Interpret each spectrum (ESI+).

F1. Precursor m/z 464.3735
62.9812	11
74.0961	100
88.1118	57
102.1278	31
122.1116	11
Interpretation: Ion formula C28H50NO4+; adduct and structure open. Estimated probability 0.98. RT 1147 s. Collision energy 30.
Assigned peaks: 74.0961 C4H12N+ | 88.1118 C5H14N+ | 102.1278 C6H16N+

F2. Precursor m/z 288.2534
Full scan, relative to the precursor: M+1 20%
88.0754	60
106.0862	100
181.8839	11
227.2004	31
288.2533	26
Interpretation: [M+H]+ of C16H33NO3: Lauryl diethanolamide, CCCCCCCCCCCC(=O)N(CCO)CCO, or an isomer much like it. Likely class: Fatty Acyls. Estimated probability 0.99. RT 1144 s. Collision energy 30.
Chance of each structure for C16H33NO3 [M+H]+: 0.16 Lauryl diethanolamide, CCCCCCCCCCCC(=O)N(CCO)CCO | 0.84 something else
Assigned peaks: 88.0754 C4H10NO+ | 106.0862 C4H12NO2+ | 227.2004 C14H27O2+ | 288.2533 C16H34NO3+ precursor

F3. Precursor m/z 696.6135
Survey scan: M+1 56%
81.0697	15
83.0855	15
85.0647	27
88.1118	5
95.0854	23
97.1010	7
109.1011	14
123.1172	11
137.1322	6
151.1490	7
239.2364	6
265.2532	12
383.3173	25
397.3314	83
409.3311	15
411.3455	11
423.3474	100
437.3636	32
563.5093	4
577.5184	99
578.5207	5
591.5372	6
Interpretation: Ion formula probably C42H82NO6+. RT 1144 s. Collision energy 30.
Assigned peaks: 81.0697 C6H9+ | 83.0855 C6H11+ | 85.0647 C5H9O+ | 95.0854 C7H11+ | 97.1010 C7H13+ | 109.1011 C8H13+ | 123.1172 C9H15+ | 137.1322 C10H17+ | 239.2364 C16H31O+ | 397.3314 C24H45O4+ | 409.3311 C25H45O4+ | 411.3455 C25H47O4+ | 423.3474 C26H47O4+ | 577.5184 C37H69O4+

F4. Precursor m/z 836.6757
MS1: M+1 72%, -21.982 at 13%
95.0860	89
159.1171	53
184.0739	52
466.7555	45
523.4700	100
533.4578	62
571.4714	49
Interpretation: Not annotated. RT 1146 s. Collision energy 30.

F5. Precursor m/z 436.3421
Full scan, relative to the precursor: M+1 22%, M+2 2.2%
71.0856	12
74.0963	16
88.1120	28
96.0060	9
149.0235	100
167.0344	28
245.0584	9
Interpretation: Ion formula C26H46NO4+; adduct and structure open. Likely class: Benzene and substituted derivatives. Estimated probability 1.00. RT 1146 s. Collision energy 30.
Assigned peaks: 71.0856 C5H11+ | 149.0235 C8H5O3+ | 167.0344 C8H7O4+

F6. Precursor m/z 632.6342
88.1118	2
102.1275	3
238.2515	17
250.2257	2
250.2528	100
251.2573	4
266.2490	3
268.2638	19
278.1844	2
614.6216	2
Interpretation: Likely formula C42H83NO3 ([M+H-H2O]+, ion C42H82NO2+). Likely class: Sphingolipids. Estimated probability 0.96. RT 1143 s. Collision energy 30.
Assigned peaks: 250.2528 C17H32N+ | 268.2638 C17H34NO+

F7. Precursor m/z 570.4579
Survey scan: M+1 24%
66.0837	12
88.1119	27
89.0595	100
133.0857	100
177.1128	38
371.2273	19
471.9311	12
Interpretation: Ion formula C29H64NO9+; adduct and structure open. Likely class: Organooxygen compounds. Estimated probability 0.97. RT 1142 s. Collision energy 30.
Assigned peaks: 89.0595 C4H9O2+ | 133.0857 C6H13O3+ | 177.1128 C8H17O4+ | 371.2273 C16H35O9+

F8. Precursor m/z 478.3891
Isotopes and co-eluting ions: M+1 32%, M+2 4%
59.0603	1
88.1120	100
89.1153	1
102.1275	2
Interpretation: Ion formula C29H52NO4+; adduct and structure open. Estimated probability 0.97. RT 1148 s. Collision energy 30.
Assigned peaks: 88.1120 C5H14N+

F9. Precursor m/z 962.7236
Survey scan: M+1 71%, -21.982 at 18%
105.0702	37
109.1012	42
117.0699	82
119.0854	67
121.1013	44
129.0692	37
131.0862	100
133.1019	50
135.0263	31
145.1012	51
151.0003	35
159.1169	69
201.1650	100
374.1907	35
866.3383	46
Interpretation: Ion formula C63H96NO6+; adduct and structure open. Likely class: Glycerolipids. Estimated probability 0.99. RT 1146 s. Collision energy 30.
Assigned peaks: 105.0702 C8H9+ | 109.1012 C8H13+ | 117.0699 C9H9+ | 119.0854 C9H11+ | 121.1013 C9H13+ | 129.0692 C10H9+ | 131.0862 C10H11+ | 133.1019 C10H13+ | 145.1012 C11H13+ | 159.1169 C12H15+ | 374.1907 C28H24N+

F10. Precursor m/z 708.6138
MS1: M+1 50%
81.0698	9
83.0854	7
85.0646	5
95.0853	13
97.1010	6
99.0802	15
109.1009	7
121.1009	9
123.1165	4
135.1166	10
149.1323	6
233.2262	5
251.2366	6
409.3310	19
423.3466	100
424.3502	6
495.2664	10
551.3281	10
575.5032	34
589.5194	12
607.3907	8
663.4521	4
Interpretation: [M+NH4]+ of TG 40:2, C43H78O6 (rule-based lipid annotation). RT 1142 s. Collision energy 30.
Assigned peaks: 81.0698 C6H9+ | 83.0854 C6H11+ | 85.0646 C5H9O+ | 95.0853 C7H11+ | 97.1010 C7H13+ | 99.0802 C6H11O+ | 109.1009 C8H13+ | 121.1009 C9H13+ | 135.1166 C10H15+ | 149.1323 C11H17+ | 233.2262 C17H29+ | 251.2366 C17H31O+ | 409.3310 C25H45O4+ | 423.3466 C26H47O4+ | 575.5032 C37H67O4+ | 589.5194 C38H69O4+

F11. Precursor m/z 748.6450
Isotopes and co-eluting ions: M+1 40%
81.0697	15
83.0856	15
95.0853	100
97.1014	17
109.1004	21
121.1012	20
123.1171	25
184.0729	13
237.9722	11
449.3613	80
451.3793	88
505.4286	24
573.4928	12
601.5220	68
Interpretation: Likely formula C46H82O6 ([M+NH4]+, ion C46H86NO6+). Likely class: Glycerolipids. Estimated probability 0.99. RT 1144 s. Collision energy 30.
Assigned peaks: 81.0697 C6H9+ | 83.0856 C6H11+ | 95.0853 C7H11+ | 97.1014 C7H13+ | 109.1004 C8H13+ | 121.1012 C9H13+ | 123.1171 C9H15+ | 184.0729 C9H12O4+• | 449.3613 C28H49O4+

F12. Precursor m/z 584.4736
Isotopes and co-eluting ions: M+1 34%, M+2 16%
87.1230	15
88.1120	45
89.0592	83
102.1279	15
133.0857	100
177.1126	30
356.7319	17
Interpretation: Ion formula C30H66NO9+; adduct and structure open. Likely class: Organooxygen compounds. Estimated probability 0.97. RT 1146 s. Collision energy 30.
Assigned peaks: 89.0592 C4H9O2+ | 133.0857 C6H13O3+ | 177.1126 C8H17O4+

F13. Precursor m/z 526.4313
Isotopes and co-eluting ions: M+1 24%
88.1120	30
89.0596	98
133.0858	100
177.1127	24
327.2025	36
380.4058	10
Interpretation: Ion formula C27H60NO8+; adduct and structure open. Likely class: Organooxygen compounds. Estimated probability 0.99. RT 1145 s. Collision energy 30.

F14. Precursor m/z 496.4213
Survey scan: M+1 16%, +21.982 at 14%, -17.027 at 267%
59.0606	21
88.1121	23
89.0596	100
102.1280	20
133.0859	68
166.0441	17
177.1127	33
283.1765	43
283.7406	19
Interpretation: Ion formula C26H58NO7+; adduct and structure open. Estimated probability 0.92. RT 1143 s. Collision energy 30.

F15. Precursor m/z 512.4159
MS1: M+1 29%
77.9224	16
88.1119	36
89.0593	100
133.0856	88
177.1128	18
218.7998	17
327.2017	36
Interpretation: Ion formula C26H58NO8+; adduct and structure open. Likely class: Organooxygen compounds. Estimated probability 0.99. RT 1143 s. Collision energy 30.
Assigned peaks: 89.0593 C4H9O2+ | 133.0856 C6H13O3+ | 177.1128 C8H17O4+ | 327.2017 C14H31O8+

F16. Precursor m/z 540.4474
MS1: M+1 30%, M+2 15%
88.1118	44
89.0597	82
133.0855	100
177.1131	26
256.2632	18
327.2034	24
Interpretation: Ion formula C28H62NO8+; adduct and structure open. Likely class: Organooxygen compounds. Estimated probability 0.98. RT 1141 s. Collision energy 30.
Assigned peaks: 256.2632 C16H34NO+

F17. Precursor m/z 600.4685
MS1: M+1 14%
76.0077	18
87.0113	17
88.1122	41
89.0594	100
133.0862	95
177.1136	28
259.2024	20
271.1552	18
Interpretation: Ion formula C30H66NO10+; adduct and structure open. Likely class: Organooxygen compounds. Estimated probability 0.90. RT 1148 s. Collision energy 30.
Assigned peaks: 89.0594 C4H9O2+ | 133.0862 C6H13O3+ | 177.1136 C11H15NO+•

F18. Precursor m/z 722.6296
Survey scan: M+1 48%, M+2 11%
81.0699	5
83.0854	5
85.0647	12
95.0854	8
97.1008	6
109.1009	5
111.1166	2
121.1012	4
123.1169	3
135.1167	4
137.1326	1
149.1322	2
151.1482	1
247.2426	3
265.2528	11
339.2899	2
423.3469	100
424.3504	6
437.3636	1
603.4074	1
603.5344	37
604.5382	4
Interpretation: Likely formula C44H80O6 ([M+NH4]+, ion C44H84NO6+). Likely class: Glycerolipids. Estimated probability 0.97. RT 1142 s. Collision energy 30.
Assigned peaks: 81.0699 C6H9+ | 83.0854 C6H11+ | 85.0647 C5H9O+ | 95.0854 C7H11+ | 97.1008 C7H13+ | 109.1009 C8H13+ | 121.1012 C9H13+ | 135.1167 C10H15+ | 265.2528 C18H33O+ | 423.3469 C26H47O4+ | 603.5344 C39H71O4+

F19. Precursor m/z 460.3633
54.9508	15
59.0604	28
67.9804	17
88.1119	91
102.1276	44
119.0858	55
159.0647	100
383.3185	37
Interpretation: Ion formula C25H50NO6+; adduct and structure open. Estimated probability 0.96. RT 1144 s. Collision energy 30.
Assigned peaks: 119.0858 C9H11+ | 159.0647 C7H11O4+

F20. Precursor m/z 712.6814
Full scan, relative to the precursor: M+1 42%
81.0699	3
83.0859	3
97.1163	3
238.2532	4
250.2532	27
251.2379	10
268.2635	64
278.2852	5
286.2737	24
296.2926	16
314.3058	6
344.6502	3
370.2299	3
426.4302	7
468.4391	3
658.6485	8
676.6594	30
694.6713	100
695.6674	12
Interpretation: Likely formula C44H89NO5 ([M+H]+, ion C44H90NO5+). Likely class: Sphingolipids. Estimated probability 0.99. RT 1143 s. Collision energy 30.
Assigned peaks: 238.2532 C16H32N+ | 250.2532 C17H32N+ | 268.2635 C17H34NO+ | 286.2737 C17H36NO2+ | 426.4302 C27H56NO2+ | 658.6485 C44H84NO2+ | 676.6594 C44H86NO3+ | 694.6713 C44H88NO4+

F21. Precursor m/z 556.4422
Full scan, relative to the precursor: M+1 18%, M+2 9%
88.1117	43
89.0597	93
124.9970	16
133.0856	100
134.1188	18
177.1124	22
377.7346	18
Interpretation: Ion formula C28H62NO9+; adduct and structure open. Likely class: Organooxygen compounds. Estimated probability 1.00. RT 1141 s. Collision energy 30.
Assigned peaks: 89.0597 C4H9O2+ | 133.0856 C6H13O3+ | 177.1124 C8H17O4+

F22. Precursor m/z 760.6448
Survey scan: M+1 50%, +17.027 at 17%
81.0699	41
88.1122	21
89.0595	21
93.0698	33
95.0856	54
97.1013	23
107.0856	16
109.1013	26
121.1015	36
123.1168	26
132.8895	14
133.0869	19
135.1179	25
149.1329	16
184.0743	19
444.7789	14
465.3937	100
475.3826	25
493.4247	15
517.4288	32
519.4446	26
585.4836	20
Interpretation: Ion formula C47H86NO6+; adduct and structure open. Likely class: Glycerolipids. Estimated probability 0.99. RT 1144 s. Collision energy 30.
Assigned peaks: 81.0699 C6H9+ | 93.0698 C7H9+ | 95.0856 C7H11+ | 97.1013 C7H13+ | 107.0856 C8H11+ | 109.1013 C8H13+ | 121.1015 C9H13+ | 123.1168 C9H15+ | 149.1329 C11H17+ | 465.3937 C29H53O4+ | 493.4247 C31H57O4+

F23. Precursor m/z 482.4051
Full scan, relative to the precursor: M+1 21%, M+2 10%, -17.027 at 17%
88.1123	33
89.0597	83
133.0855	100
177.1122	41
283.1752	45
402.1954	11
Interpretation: Ion formula C25H56NO7+; adduct and structure open. Likely class: Organooxygen compounds. Estimated probability 0.98. RT 1147 s. Collision energy 30.
Assigned peaks: 283.1752 C12H27O7+

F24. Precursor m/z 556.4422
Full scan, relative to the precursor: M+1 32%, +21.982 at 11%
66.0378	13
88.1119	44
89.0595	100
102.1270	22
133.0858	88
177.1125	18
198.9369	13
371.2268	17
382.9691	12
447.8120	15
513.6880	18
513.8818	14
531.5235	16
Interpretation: Ion formula C28H62NO9+; adduct and structure open. Likely class: Organooxygen compounds. Estimated probability 1.00. RT 1147 s. Collision energy 30.
Assigned peaks: 89.0595 C4H9O2+ | 133.0858 C6H13O3+ | 177.1125 C8H17O4+ | 371.2268 C16H35O9+

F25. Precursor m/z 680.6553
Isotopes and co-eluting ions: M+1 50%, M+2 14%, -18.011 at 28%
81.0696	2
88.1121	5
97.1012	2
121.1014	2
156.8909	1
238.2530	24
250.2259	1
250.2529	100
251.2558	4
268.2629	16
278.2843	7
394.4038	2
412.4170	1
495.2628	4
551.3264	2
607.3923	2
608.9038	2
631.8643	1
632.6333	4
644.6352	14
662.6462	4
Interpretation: Likely formula C43H85NO4 ([M+H]+, ion C43H86NO4+). Likely class: Sphingolipids. Estimated probability 0.99. RT 1147 s. Collision energy 30.
Assigned peaks: 88.1121 C5H14N+ | 238.2530 C16H32N+ | 250.2529 C17H32N+ | 268.2629 C17H34NO+ | 278.2843 C19H36N+ | 632.6333 C42H82NO2+

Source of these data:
Mass spectrometer: Thermo Orbitrap ID-X Tribrid
Run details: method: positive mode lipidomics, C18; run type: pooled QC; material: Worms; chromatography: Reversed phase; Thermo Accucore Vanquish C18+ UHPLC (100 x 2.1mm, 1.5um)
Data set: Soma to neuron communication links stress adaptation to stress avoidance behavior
